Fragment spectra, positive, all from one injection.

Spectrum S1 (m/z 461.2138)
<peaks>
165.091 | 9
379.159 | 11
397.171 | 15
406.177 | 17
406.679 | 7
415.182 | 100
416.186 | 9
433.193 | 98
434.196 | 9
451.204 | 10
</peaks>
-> Unassigned. Retention time: 6.0 min.

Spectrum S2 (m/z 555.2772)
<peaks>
69.034 | 90 [C4H5O+]
89.060 | 25 [C4H9O2+]
93.070 | 32 [C7H9+]
117.070 | 36 [C9H9+]
131.086 | 26 [C10H11+]
133.101 | 45
159.117 | 45 [C12H15+]
177.127 | 56 [C12H17O+]
495.256 | 53 [C24H40NaO9+ (C2H4O2 lost)]
555.277 | 100 [C26H44NaO11+ precursor]
</peaks>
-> Composition C26H44NaO11+; not identified further. Another ion of the same compound would help confirm this. Confidence 0.93. Retention time: 6.0 min.

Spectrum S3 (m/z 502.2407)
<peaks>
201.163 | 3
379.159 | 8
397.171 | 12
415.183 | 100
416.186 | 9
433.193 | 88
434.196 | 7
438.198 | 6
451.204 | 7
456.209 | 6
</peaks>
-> Unassigned. Retention time: 6.0 min.

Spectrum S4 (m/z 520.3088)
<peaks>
81.070 | 20 [C6H9+]
95.085 | 28 [C7H11+]
107.085 | 24 [C8H11+]
109.101 | 18 [C8H13+]
119.085 | 23 [C9H11+]
121.101 | 34 [C9H13+]
133.101 | 29
147.117 | 36 [C11H15+]
161.133 | 23 [C12H17+]
203.180 | 100 [C15H23+]
</peaks>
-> Formula only (level 4): ion C25H46NO10+; adduct uncertain. Retention time: 6.0 min.

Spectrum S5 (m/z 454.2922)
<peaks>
57.070 | 16 [C4H9+]
71.086 | 15 [C5H11+]
81.070 | 11 [C6H9+]
85.101 | 10 [C6H13+]
95.086 | 15 [C7H11+]
199.169 | 19 [C12H23O2+]
279.120 | 17
313.273 | 100 [C19H37O3+]
314.276 | 10
339.142 | 23
</peaks>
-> [M+H]+ of LPE 16:0, C21H44NO7P (rule-based lipid annotation). Retention time: 6.0 min.

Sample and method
Sample origin: Homo sapiens
Acquired on: Q Exactive
Study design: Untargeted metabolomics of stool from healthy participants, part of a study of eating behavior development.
Material: stool
Clinical group: healthy
Method: C18 RP-UHPLC, Q Exactive, positive mode
Extract: ethanol-water (9:1)
Dataset: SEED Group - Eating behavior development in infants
Keywords: Metabolomics
